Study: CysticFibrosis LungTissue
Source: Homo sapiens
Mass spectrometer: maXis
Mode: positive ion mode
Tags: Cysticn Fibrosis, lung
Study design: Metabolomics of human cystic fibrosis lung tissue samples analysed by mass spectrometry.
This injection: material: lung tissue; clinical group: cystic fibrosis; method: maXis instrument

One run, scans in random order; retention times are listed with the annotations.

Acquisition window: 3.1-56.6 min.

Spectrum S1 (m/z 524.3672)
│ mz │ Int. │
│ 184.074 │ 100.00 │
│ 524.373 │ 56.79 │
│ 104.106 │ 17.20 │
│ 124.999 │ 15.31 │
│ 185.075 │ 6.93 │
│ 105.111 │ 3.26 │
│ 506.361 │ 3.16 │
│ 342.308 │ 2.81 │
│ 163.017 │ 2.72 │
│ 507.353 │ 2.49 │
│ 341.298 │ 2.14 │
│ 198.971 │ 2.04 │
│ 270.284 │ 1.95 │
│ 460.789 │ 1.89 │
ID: Composition C26H55NO7P+; not identified further. Likely class: Glycerophospholipids. Estimated probability 1.00. Retention time: 46.5 min.
Peaks: 104.106 C5H14NO+; 124.999 C2H6O4P+; 524.373 C26H55NO7P+ (precursor)

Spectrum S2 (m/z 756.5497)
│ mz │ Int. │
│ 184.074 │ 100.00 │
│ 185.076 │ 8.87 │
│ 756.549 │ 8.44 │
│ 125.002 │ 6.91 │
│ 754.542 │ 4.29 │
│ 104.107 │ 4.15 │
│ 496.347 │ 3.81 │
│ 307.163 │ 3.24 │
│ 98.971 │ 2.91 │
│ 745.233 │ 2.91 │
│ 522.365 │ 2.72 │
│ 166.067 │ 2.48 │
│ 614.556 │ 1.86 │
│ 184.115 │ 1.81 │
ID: Ion C42H79NO8P+, likely [M+H]+ of C42H78NO8P; structure open. Likely class: Glycerophospholipids. Estimated probability 0.96. Retention time: 45.4 min.
Peaks: 104.107 C5H14NO+

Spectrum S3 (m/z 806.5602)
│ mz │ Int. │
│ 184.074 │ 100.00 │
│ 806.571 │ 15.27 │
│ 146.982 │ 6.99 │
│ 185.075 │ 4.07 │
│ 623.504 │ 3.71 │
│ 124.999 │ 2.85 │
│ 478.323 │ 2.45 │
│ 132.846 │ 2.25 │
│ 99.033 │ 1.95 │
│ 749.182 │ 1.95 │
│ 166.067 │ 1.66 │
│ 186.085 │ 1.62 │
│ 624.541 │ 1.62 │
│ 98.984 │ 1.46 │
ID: Ion C46H81NO8P+, likely [M+H]+ of C46H80NO8P; structure open. Likely class: Glycerophospholipids. Estimated probability 0.92. Retention time: 46.2 min.

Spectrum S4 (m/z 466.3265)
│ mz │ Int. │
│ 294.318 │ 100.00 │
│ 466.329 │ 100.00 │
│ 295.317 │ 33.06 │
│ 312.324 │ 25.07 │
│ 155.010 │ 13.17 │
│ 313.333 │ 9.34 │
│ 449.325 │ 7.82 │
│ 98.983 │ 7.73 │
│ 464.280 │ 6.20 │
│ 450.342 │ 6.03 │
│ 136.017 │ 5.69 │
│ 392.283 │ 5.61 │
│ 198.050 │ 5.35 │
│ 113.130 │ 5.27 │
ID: Ion C23H49NO6P+, likely [M+H]+ of C23H48NO6P; structure open. Likely class: Glycerophospholipids. Estimated probability 0.94. Retention time: 47.8 min.
Possible structures for C23H48NO6P [M+H]+ (probability): CCCCCCCCC=CCCCCCCCCNCCOP(=O)(O)OCC(O)CO (in silico) 0.09; something else 0.91
Peaks: 98.983 H4O4P+; 155.010 C3H8O5P+; 294.318 C20H40N+ (C3H9O6P lost); 312.324 C20H42NO+ (C3H7O5P lost); 466.329 C23H49NO6P+ (precursor)

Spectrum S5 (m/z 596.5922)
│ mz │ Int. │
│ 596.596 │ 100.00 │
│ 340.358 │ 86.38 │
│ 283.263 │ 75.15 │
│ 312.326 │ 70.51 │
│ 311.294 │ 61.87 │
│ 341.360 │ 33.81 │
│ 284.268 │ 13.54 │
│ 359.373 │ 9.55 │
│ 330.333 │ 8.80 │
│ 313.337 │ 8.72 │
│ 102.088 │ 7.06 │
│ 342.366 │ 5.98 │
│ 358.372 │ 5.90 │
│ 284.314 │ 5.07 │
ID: Composition C38H78NO3+; not identified further. Likely class: Fatty Acyls. Estimated probability 1.00. Retention time: 51.9 min.
Peaks: 283.263 C18H35O2+; 311.294 C20H39O2+; 312.326 C20H42NO+; 330.333 C20H44NO2+; 340.358 C22H46NO+; 358.372 C22H48NO2+; 596.596 C38H78NO3+ (precursor)

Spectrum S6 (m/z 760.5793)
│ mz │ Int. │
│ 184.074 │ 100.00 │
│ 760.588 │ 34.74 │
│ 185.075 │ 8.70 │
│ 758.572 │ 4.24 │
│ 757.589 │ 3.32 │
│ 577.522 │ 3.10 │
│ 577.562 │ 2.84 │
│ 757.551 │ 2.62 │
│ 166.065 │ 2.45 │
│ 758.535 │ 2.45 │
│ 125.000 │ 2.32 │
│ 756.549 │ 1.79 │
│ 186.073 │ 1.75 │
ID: Ion C42H83NO8P+, likely [M+H]+ of C42H82NO8P; structure open. Likely class: Glycerophospholipids. Estimated probability 0.96. Retention time: 48.0 min.

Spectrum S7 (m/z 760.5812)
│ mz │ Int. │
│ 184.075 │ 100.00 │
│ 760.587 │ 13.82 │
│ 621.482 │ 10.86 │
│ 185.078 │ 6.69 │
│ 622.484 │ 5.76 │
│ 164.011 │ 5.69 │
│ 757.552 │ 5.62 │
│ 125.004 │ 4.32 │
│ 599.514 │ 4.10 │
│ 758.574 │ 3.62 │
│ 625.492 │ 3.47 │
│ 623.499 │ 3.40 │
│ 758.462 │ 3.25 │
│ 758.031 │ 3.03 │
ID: [M+H]+ of PC 34:1, C42H82NO8P. Estimated probability 0.95. Retention time: 50.1 min.
Peaks: 164.011 C4H7NO4P+; 599.514 C36H72O4P+ (C6H11NO4 lost); 621.482 C34H70O7P+ (C8H13NO lost); 622.484 C33H69NO7P+ (C9H14O lost); 760.587 C42H83NO8P+ (precursor)

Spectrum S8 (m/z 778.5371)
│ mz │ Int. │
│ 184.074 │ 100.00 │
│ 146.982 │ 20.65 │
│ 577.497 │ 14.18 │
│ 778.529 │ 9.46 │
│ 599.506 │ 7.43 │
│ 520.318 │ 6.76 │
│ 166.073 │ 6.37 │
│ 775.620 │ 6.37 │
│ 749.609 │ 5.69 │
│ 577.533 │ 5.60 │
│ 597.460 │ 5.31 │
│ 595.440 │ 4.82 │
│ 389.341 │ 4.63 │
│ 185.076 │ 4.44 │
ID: Ion C44H77NO8P+, likely [M+H]+ of C44H76NO8P; structure open. Likely class: Glycerophospholipids. Estimated probability 0.98. Retention time: 47.6 min.
Peaks: 166.073 C5H12NO5+; 389.341 C26H45O2+; 520.318 C29H47NO5P+; 599.506 C39H67O4+ (C5H10NO4P lost)

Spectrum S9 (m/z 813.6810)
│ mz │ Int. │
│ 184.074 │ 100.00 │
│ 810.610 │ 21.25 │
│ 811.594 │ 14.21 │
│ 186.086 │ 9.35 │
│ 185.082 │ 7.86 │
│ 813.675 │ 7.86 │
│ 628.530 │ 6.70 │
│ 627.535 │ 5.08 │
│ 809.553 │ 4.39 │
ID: Ion C47H94N2O6P+, likely [M+H]+ of C47H93N2O6P; structure open. Likely class: Sphingolipids. Estimated probability 0.92. Retention time: 46.1 min.

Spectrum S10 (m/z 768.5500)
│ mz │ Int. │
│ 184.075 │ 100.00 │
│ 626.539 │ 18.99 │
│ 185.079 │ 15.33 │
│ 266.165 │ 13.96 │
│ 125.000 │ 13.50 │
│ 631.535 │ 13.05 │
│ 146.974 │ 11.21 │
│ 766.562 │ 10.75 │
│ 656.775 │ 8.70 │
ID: Ion C43H79NO8P+, likely [M+H]+ of C43H78NO8P; structure open. Likely class: Glycerophospholipids. Estimated probability 0.95. Retention time: 45.3 min.
Peaks: 125.000 C2H6O4P+; 631.535 C40H71O5+ (C3H8NO3P lost)

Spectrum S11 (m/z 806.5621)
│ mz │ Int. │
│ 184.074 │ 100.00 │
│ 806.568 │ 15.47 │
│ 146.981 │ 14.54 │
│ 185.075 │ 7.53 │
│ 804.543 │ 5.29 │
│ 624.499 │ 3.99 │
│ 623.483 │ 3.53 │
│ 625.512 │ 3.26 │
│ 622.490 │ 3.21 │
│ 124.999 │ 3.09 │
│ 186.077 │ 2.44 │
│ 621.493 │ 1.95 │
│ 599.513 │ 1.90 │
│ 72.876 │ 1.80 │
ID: Ion C46H81NO8P+, likely [M+H]+ of C46H80NO8P; structure open. Likely class: Glycerophospholipids. Estimated probability 0.92. Retention time: 47.8 min.
